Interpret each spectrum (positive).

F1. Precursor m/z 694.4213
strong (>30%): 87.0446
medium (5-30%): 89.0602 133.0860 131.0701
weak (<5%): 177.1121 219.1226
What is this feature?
Ion C30H64NO16+, likely [M+NH4]+ of C30H60O16; structure open. Estimated probability 0.98. It comes off at 331 s.
Peak formulas, by exact mass: 87.0446 = C4H7O2+ | 89.0602 = C4H9O2+ | 131.0701 = C6H11O3+ | 133.0860 = C6H13O3+
Candidates for C30H60O16 [M+NH4]+, with the chance of each: CC(=O)OCCOCCOCCOCCOCCOCCOCCOCCOCCOCCOCCOCCOCCOCCO (in silico) (0.18) | none of these (0.82)

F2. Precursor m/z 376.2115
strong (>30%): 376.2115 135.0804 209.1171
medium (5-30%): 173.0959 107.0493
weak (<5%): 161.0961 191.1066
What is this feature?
Ion formula C21H30NO5+; adduct and structure open. Class: Benzene and substituted derivatives. Estimated probability 1.00. It comes off at 332 s.
Peak formulas, by exact mass: 107.0493 = C7H7O+ | 135.0804 = C9H11O+ | 161.0961 = C11H13O+ | 173.0959 = C12H13O+ | 209.1171 = C12H17O3+ | 376.2115 = precursor

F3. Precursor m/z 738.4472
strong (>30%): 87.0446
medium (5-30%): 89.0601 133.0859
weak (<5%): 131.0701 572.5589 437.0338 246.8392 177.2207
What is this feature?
Ion C32H68NO17+, likely [M+NH4]+ of C32H64O17; structure open. Class: Organooxygen compounds. Estimated probability 0.95. It comes off at 339 s.
Peak formulas, by exact mass: 87.0446 = C4H7O2+ | 89.0601 = C4H9O2+ | 131.0701 = C6H11O3+ | 133.0859 = C6H13O3+
Candidates for C32H64O17 [M+NH4]+, with the chance of each: CC(=O)OCCOCCOCCOCCOCCOCCOCCOCCOCCOCCOCCOCCOCCOCCOCCO (0.44) | none of these (0.56)

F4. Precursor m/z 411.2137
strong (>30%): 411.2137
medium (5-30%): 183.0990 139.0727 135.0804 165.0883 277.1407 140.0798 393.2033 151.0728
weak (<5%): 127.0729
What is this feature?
Ion C21H27N6O3+, likely [M+H]+ of C21H26N6O3; structure open. Class: Benzene and substituted derivatives. Estimated probability 0.90. It comes off at 379 s.
Peak formulas, by exact mass: 135.0804 = C9H11O+ | 165.0883 = C6H9N6+ | 183.0990 = C6H11N6O+ | 277.1407 = C12H17N6O2+ | 393.2033 = C21H25N6O2+ | 411.2137 = precursor
Candidates for C21H26N6O3 [M+H]+, with the chance of each: CC(C)(c1ccc(O)cc1)c1ccc(OCC(O)CNc2nc(N)nc(N)n2)cc1 (in silico) (0.21) | none of these (0.79)

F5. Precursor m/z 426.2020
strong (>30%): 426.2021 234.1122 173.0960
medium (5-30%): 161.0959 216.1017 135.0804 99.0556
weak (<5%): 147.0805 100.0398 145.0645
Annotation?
Ion formula C23H28N3O5+; adduct and structure open. Estimated probability 0.97. It comes off at 401 s.
Peak formulas, by exact mass: 99.0556 = C4H7N2O+ | 100.0398 = C4H6NO2+ | 135.0804 = C9H11O+ | 145.0645 = C10H9O+ | 147.0805 = C10H11O+ | 161.0959 = C11H13O+ | 173.0960 = C12H13O+ | 216.1017 = C13H14NO2+ | 234.1122 = C13H16NO3+ | 426.2021 = precursor

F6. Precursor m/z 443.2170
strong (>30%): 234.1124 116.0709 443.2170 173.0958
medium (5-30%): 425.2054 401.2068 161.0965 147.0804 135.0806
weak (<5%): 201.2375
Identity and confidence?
Ion formula C24H31N2O6+; adduct and structure open. Class: Benzene and substituted derivatives. Estimated probability 0.99. It comes off at 439 s.
Peak formulas, by exact mass: 116.0709 = C5H10NO2+ | 135.0806 = C9H11O+ | 147.0804 = C10H11O+ | 161.0965 = C11H13O+ | 173.0958 = C12H13O+ | 234.1124 = C13H16NO3+ | 443.2170 = precursor

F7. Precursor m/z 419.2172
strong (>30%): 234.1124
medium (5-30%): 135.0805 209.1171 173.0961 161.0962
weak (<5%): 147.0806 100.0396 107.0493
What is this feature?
Ion C22H31N2O6+, likely [M+NH4]+ of C22H27NO6; structure open. Class: Benzene and substituted derivatives. Estimated probability 0.99. It comes off at 440 s.
Peak formulas, by exact mass: 135.0805 = C9H11O+ | 161.0962 = C11H13O+ | 173.0961 = C12H13O+ | 209.1171 = C12H17O3+ | 234.1124 = C13H16NO3+
Candidates for C22H27NO6 [M+NH4]+, with the chance of each: CC(C)(c1ccc(OCC(O)CO)cc1)c1ccc(OCC2CNC(=O)O2)cc1 (in silico) (0.19) | none of these (0.81)

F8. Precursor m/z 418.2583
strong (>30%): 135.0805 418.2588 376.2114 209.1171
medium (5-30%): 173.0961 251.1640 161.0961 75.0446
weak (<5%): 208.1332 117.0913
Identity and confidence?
Ion formula C24H36NO5+; adduct and structure open. Class: Benzene and substituted derivatives. Estimated probability 1.00. It comes off at 442 s.
Peak formulas, by exact mass: 75.0446 = C3H7O2+ | 117.0913 = C6H13O2+ | 135.0805 = C9H11O+ | 161.0961 = C11H13O+ | 173.0961 = C12H13O+ | 208.1332 = C12H18NO2+ | 209.1171 = C12H17O3+ | 251.1640 = C15H23O3+ | 418.2588 = precursor

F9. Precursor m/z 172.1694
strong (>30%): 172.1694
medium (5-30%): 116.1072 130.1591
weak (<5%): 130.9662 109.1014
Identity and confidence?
Ion C10H22NO+, likely [M+H]+ of C10H21NO; structure open. Class: Carboxylic acids and derivatives. Estimated probability 0.98. It comes off at 497 s.
Peak formulas, by exact mass: 116.1072 = C6H14NO+ | 130.1591 = C8H20N+ | 172.1694 = precursor
Candidates for C10H21NO [M+H]+, with the chance of each: N,N-Dibutylacetamide, CCCCN(CCCC)C(C)=O (0.17) | none of these (0.83)

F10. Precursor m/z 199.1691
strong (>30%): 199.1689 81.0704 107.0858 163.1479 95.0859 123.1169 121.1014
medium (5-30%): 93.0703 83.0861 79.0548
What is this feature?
Ion formula C12H23O2+; adduct and structure open. Estimated probability 1.00. It comes off at 516 s.
Peak formulas, by exact mass: 79.0548 = C6H7+ | 81.0704 = C6H9+ | 83.0861 = C6H11+ | 93.0703 = C7H9+ | 95.0859 = C7H11+ | 107.0858 = C8H11+ | 121.1014 = C9H13+ | 123.1169 = C9H15+ | 163.1479 = C12H19+ | 199.1689 = precursor

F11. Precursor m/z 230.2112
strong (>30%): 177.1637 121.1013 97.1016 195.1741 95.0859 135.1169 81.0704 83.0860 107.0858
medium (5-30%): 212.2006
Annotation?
Ion formula C13H28NO2+; adduct and structure open. Estimated probability 0.99. It comes off at 553 s.
Peak formulas, by exact mass: 81.0704 = C6H9+ | 83.0860 = C6H11+ | 95.0859 = C7H11+ | 97.1016 = C7H13+ | 107.0858 = C8H11+ | 121.1013 = C9H13+ | 135.1169 = C10H15+ | 177.1637 = C13H21+ | 195.1741 = C13H23O+ | 212.2006 = C13H26NO+

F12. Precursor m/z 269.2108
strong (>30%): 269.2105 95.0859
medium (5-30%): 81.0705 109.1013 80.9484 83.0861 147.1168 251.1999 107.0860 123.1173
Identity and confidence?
Ion formula C16H29O3+; adduct and structure open. Another ion of the same compound would help confirm this. Estimated probability 0.95. It comes off at 554 s.
Peak formulas, by exact mass: 81.0705 = C6H9+ | 83.0861 = C6H11+ | 95.0859 = C7H11+ | 107.0860 = C8H11+ | 109.1013 = C8H13+ | 123.1173 = C9H15+ | 147.1168 = C11H15+ | 269.2105 = precursor

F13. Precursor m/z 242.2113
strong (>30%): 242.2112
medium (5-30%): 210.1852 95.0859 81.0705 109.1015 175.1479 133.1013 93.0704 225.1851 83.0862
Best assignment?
Ion formula C14H28NO2+; adduct and structure open. Estimated probability 1.00. It comes off at 558 s.
Peak formulas, by exact mass: 81.0705 = C6H9+ | 83.0862 = C6H11+ | 93.0704 = C7H9+ | 95.0859 = C7H11+ | 109.1015 = C8H13+ | 133.1013 = C10H13+ | 175.1479 = C13H19+ | 210.1852 = C13H24NO+ | 225.1851 = C14H25O2+ | 242.2112 = precursor

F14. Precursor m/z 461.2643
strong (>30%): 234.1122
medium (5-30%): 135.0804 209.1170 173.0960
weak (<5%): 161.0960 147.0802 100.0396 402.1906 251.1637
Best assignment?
Ion C25H37N2O6+, likely [M+NH4]+ of C25H33NO6; structure open. Class: Benzene and substituted derivatives. Estimated probability 0.93. It comes off at 566 s.
Peak formulas, by exact mass: 135.0804 = C9H11O+ | 161.0960 = C11H13O+ | 173.0960 = C12H13O+ | 209.1170 = C12H17O3+ | 234.1122 = C13H16NO3+
Candidates for C25H33NO6 [M+NH4]+, with the chance of each: CC(C)OCC(O)COc1ccc(C(C)(C)c2ccc(OCC3CNC(=O)O3)cc2)cc1 (in silico) (0.20) | none of these (0.80)

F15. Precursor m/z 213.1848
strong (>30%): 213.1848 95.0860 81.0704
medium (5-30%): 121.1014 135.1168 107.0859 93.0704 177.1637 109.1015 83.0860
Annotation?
Ion C13H25O2+, likely [M+H]+ of C13H24O2; structure open. Estimated probability 0.89. It comes off at 567 s.
Peak formulas, by exact mass: 81.0704 = C6H9+ | 83.0860 = C6H11+ | 93.0704 = C7H9+ | 95.0860 = C7H11+ | 107.0859 = C8H11+ | 109.1015 = C8H13+ | 135.1168 = C10H15+ | 177.1637 = C13H21+ | 213.1848 = precursor

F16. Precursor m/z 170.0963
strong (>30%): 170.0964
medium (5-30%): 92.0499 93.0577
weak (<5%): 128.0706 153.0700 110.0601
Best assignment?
Ion formula C12H12N+; adduct and structure open. Estimated probability 1.00. It comes off at 590 s.
Peak formulas, by exact mass: 92.0499 = C6H6N+ | 93.0577 = C6H7N+• | 153.0700 = C12H9+ | 170.0964 = precursor

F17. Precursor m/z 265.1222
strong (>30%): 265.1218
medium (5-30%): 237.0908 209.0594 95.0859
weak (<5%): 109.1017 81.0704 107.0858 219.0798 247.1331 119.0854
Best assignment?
Ion formula C18H17O2+; adduct and structure open. Estimated probability 0.99. It comes off at 592 s.
Peak formulas, by exact mass: 81.0704 = C6H9+ | 95.0859 = C7H11+ | 107.0858 = C8H11+ | 119.0854 = C9H11+ | 209.0594 = C14H9O2+ | 237.0908 = C16H13O2+ | 265.1218 = precursor

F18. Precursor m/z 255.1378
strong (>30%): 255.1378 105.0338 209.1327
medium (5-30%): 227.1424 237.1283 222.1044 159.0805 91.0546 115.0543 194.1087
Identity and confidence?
Ion formula C17H19O2+; adduct and structure open. Estimated probability 1.00. It comes off at 594 s.
Peak formulas, by exact mass: 91.0546 = C7H7+ | 105.0338 = C7H5O+ | 115.0543 = C9H7+ | 159.0805 = C11H11O+ | 194.1087 = C15H14+• | 209.1327 = C16H17+ | 222.1044 = C16H14O+• | 237.1283 = C17H17O+ | 255.1378 = precursor

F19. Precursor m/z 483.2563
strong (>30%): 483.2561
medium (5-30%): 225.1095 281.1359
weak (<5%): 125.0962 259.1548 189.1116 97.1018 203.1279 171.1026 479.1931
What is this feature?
Ion C23H40NaO9+, likely [M+Na]+ of C23H40O9; structure open. Class: Glycerolipids. Estimated probability 0.98. It comes off at 600 s.
Peak formulas, by exact mass: 97.1018 = C7H13+ | 125.0962 = C8H13O+ | 171.1026 = C9H15O3+ | 203.1279 = C10H19O4+ | 225.1095 = C10H18NaO4+ | 259.1548 = C13H23O5+ | 281.1359 = C13H22NaO5+ | 483.2561 = precursor

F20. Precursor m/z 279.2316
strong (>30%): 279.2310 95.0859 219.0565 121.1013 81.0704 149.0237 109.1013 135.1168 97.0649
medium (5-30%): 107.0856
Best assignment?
Ion formula C18H31O2+; adduct and structure open. Estimated probability 1.00. It comes off at 613 s.
Peak formulas, by exact mass: 81.0704 = C6H9+ | 95.0859 = C7H11+ | 97.0649 = C6H9O+ | 107.0856 = C8H11+ | 109.1013 = C8H13+ | 121.1013 = C9H13+ | 135.1168 = C10H15+ | 279.2310 = precursor

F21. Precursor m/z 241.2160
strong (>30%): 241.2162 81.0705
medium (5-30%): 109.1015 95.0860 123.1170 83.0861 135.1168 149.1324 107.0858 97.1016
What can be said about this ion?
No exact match. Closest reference: FA 20:2 ([M+H]+ 309.2788), shifted by -68.0626 (-C5H8). 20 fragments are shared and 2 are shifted. Ion C15H29O2+, neutral C15H28O2. The scaffold is a hypothesis. It comes off at 614 s.
Peak formulas, by exact mass: 81.0705 = C6H9+ | 83.0861 = C6H11+ | 95.0860 = C7H11+ | 97.1016 = C7H13+ | 107.0858 = C8H11+ | 109.1015 = C8H13+ | 123.1170 = C9H15+ | 241.2162 = precursor

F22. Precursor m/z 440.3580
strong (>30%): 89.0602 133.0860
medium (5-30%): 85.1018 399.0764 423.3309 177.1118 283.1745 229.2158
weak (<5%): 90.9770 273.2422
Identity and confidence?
Ion C22H50NO7+, likely [M+NH4]+ of C22H46O7; structure open. Class: Organooxygen compounds. Estimated probability 0.98. It comes off at 618 s.
Peak formulas, by exact mass: 85.1018 = C6H13+ | 89.0602 = C4H9O2+ | 133.0860 = C6H13O3+ | 177.1118 = C8H17O4+
Candidates for C22H46O7 [M+NH4]+, with the chance of each: CCCCCCCCCCOCCOCCOCCOCCOCCOCCO (0.45) | CC(C)CCCCCCCOCCOCCOCCOCCOCCOCCO (0.06) | none of these (0.49)

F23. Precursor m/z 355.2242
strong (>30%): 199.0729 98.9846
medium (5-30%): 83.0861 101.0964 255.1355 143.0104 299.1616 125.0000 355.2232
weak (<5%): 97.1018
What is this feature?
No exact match. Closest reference: Bis(2-butoxyethyl) hydrogen phosphate, CCCCOCCOP(=O)(O)OCCOCCCC ([M+H]+ 299.1618), shifted by +56.0626 (+C4H8). (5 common, 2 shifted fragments) Likely C16H35O6P, observed as [M+H]+. Treat the relationship as a lead only. It comes off at 619 s.
Peak formulas, by exact mass: 83.0861 = C6H11+ | 98.9846 = H4O4P+ | 101.0964 = C6H13O+ | 143.0104 = C2H8O5P+ | 199.0729 = C6H16O5P+ | 255.1355 = C10H24O5P+ | 299.1616 = C12H28O6P+ | 355.2232 = precursor

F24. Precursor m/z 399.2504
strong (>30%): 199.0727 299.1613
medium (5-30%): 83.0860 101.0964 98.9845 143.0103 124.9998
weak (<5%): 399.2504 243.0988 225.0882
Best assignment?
Ion formula C18H40O7P+; adduct and structure open. Class: Organic phosphoric acids and derivatives. Estimated probability 1.00. It comes off at 622 s.
Peak formulas, by exact mass: 83.0860 = C6H11+ | 98.9845 = H4O4P+ | 101.0964 = C6H13O+ | 124.9998 = C2H6O4P+ | 143.0103 = C2H8O5P+ | 199.0727 = C6H16O5P+ | 399.2504 = precursor

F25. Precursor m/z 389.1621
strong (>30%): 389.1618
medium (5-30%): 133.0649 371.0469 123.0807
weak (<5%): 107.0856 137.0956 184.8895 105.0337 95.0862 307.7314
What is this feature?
Ion formula C25H22N2NaO+; adduct and structure open. Another ion of the same compound would help confirm this. Estimated probability 0.91. It comes off at 623 s.
Peak formulas, by exact mass: 95.0862 = C7H11+ | 105.0337 = C7H5O+ | 107.0856 = C8H11+ | 123.0807 = C8H11O+ | 133.0649 = C9H9O+ | 137.0956 = C9H13O+ | 389.1618 = precursor

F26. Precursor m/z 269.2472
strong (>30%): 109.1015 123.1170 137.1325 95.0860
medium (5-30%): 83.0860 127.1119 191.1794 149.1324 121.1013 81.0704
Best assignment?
Ion C17H33O2+, likely [M+H]+ of C17H32O2; structure open. Estimated probability 0.83. It comes off at 629 s.
Peak formulas, by exact mass: 81.0704 = C6H9+ | 83.0860 = C6H11+ | 95.0860 = C7H11+ | 109.1015 = C8H13+ | 121.1013 = C9H13+ | 123.1170 = C9H15+ | 127.1119 = C8H15O+ | 137.1325 = C10H17+ | 191.1794 = C14H23+

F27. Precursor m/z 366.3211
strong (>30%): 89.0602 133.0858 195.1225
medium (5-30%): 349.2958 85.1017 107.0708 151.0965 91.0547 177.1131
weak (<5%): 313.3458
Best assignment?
Ion C19H44NO5+, likely [M+NH4]+ of C19H40O5; structure open. Class: Organooxygen compounds. Estimated probability 0.98. It comes off at 638 s.
Peak formulas, by exact mass: 85.1017 = C6H13+ | 91.0547 = C7H7+ | 107.0708 = C4H11O3+ | 151.0965 = C6H15O4+ | 195.1225 = C8H19O5+ | 349.2958 = C19H41O5+
Candidates for C19H40O5 [M+NH4]+, with the chance of each: 2-[2-[2-(2-undecoxyethoxy)ethoxy]ethoxy]ethanol, CCCCCCCCCCCOCCOCCOCCOCCO (0.49) | none of these (0.51)

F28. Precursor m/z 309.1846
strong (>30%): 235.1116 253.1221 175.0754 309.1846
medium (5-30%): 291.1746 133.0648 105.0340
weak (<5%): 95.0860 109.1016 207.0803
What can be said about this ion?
Ion formula C21H25O2+; adduct and structure open. Estimated probability 0.99. It comes off at 639 s.
Peak formulas, by exact mass: 95.0860 = C7H11+ | 105.0340 = C7H5O+ | 109.1016 = C8H13+ | 133.0648 = C9H9O+ | 175.0754 = C11H11O2+ | 235.1116 = C17H15O+ | 253.1221 = C17H17O2+ | 291.1746 = C21H23O+ | 309.1846 = precursor

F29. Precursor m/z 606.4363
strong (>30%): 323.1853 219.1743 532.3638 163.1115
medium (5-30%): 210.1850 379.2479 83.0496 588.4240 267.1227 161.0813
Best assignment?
Ion C35H60NO7+, likely [M+H]+ of C35H59NO7; structure open. Estimated probability 0.79. It comes off at 643 s.
Peak formulas, by exact mass: 83.0496 = C5H7O+ | 161.0813 = C7H13O4+ | 163.1115 = C11H15O+ | 210.1850 = C13H24NO+ | 219.1743 = C15H23O+ | 267.1227 = C14H19O5+ | 323.1853 = C18H27O5+ | 379.2479 = C22H35O5+ | 532.3638 = C31H50NO6+

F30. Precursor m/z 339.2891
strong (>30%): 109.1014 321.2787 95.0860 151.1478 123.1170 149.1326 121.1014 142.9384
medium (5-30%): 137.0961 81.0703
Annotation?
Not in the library, but it fragments like FA 18:2 offset by +58.0419 = +C3H6O. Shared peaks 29, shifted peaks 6. Likely C21H38O3, observed as [M+H]+. Treat the relationship as a lead only. It comes off at 645 s.
Peak formulas, by exact mass: 81.0703 = C6H9+ | 95.0860 = C7H11+ | 109.1014 = C8H13+ | 121.1014 = C9H13+ | 123.1170 = C9H15+ | 137.0961 = C9H13O+ | 149.1326 = C11H17+ | 151.1478 = C11H19+ | 321.2787 = C21H37O2+

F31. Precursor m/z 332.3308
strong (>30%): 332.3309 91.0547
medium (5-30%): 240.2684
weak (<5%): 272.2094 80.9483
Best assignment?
Ion formula C23H42N+; adduct and structure open. Class: Benzene and substituted derivatives. Estimated probability 1.00. It comes off at 647 s.
Peak formulas, by exact mass: 91.0547 = C7H7+ | 240.2684 = C16H34N+ | 332.3309 = precursor

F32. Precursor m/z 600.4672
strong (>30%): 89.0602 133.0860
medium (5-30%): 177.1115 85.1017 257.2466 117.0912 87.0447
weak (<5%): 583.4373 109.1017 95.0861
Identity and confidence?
Level 3: C30H62O10 | [M+NH4]+ | Polidocanol or isomer | CCCCCCCCCCCCOCCOCCOCCOCCOCCOCCOCCOCCOCCO Chain, branch and double-bond positions are not determined. It comes off at 649 s.
Peak formulas, by exact mass: 85.1017 = C6H13+ | 89.0602 = C4H9O2+ | 117.0912 = C6H13O2+ | 133.0860 = C6H13O3+

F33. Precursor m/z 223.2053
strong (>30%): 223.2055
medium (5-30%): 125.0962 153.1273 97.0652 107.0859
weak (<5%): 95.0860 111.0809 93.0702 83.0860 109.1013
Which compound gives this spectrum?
Ion formula C15H27O+; adduct and structure open. Estimated probability 1.00. It comes off at 649 s.
Peak formulas, by exact mass: 83.0860 = C6H11+ | 93.0702 = C7H9+ | 95.0860 = C7H11+ | 97.0652 = C6H9O+ | 107.0859 = C8H11+ | 109.1013 = C8H13+ | 111.0809 = C7H11O+ | 125.0962 = C8H13O+ | 153.1273 = C10H17O+ | 223.2055 = precursor

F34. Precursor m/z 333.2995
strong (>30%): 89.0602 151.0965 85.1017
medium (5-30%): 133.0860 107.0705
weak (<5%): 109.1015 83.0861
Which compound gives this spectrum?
Ion formula C19H41O4+; adduct and structure open. Class: Organooxygen compounds. Estimated probability 1.00. It comes off at 653 s.
Peak formulas, by exact mass: 85.1017 = C6H13+ | 107.0705 = C4H11O3+ | 151.0965 = C6H15O4+

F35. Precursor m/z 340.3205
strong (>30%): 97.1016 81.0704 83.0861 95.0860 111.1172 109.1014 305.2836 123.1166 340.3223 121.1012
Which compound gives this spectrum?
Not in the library, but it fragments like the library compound (NCCCCCCCCCCCCCCCC(=O)C1CCCCC1) offset by +1.9793 = +O -CH2. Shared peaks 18, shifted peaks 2. That gives C21H41NO2 ([M+H]+). The scaffold is a hypothesis. It comes off at 660 s.
Peak formulas, by exact mass: 81.0704 = C6H9+ | 83.0861 = C6H11+ | 95.0860 = C7H11+ | 97.1016 = C7H13+ | 109.1014 = C8H13+ | 111.1172 = C8H15+ | 121.1012 = C9H13+ | 123.1166 = C9H15+ | 340.3223 = precursor

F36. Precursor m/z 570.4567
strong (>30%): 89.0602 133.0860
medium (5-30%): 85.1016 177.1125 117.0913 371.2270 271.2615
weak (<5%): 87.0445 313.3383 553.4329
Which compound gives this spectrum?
Ion C29H64NO9+, likely [M+NH4]+ of C29H60O9; structure open. Class: Organooxygen compounds. Estimated probability 0.97. It comes off at 662 s.
Peak formulas, by exact mass: 85.1016 = C6H13+ | 87.0445 = C4H7O2+ | 89.0602 = C4H9O2+ | 117.0913 = C6H13O2+ | 133.0860 = C6H13O3+ | 177.1125 = C8H17O4+ | 553.4329 = C29H61O9+
Candidates for C29H60O9 [M+NH4]+, with the chance of each: CCCCCCCCCCCCCOCCOCCOCCOCCOCCOCCOCCOCCO (0.30) | CC(C)CCCCCCCCCCOCCOCCOCCOCCOCCOCCOCCOCCO (0.07) | none of these (0.63)

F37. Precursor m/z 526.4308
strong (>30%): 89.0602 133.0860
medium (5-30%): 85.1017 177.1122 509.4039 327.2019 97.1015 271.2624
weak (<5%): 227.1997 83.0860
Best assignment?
Ion C27H60NO8+, likely [M+NH4]+ of C27H56O8; structure open. Class: Organooxygen compounds. Estimated probability 0.95. It comes off at 663 s.
Peak formulas, by exact mass: 85.1017 = C6H13+ | 97.1015 = C7H13+ | 327.2019 = C14H31O8+
Candidates for C27H56O8 [M+NH4]+, with the chance of each: CCCCCCCCCCCCCOCCOCCOCCOCCOCCOCCOCCO (0.19) | CCCCCCCCCCCC(C)OCCOCCOCCOCCOCCOCCOCCO (in silico) (0.10) | none of these (0.71)

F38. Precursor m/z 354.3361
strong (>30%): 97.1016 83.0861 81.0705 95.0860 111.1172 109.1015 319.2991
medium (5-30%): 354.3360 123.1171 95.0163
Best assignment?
Ion formula C22H44NO2+; adduct and structure open. Estimated probability 0.96. It comes off at 670 s.
Peak formulas, by exact mass: 81.0705 = C6H9+ | 83.0861 = C6H11+ | 95.0860 = C7H11+ | 97.1016 = C7H13+ | 109.1015 = C8H13+ | 111.1172 = C8H15+ | 123.1171 = C9H15+ | 354.3360 = precursor

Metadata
Mass spectrometer: Q Exactive
Sample: run type: blank
Dataset: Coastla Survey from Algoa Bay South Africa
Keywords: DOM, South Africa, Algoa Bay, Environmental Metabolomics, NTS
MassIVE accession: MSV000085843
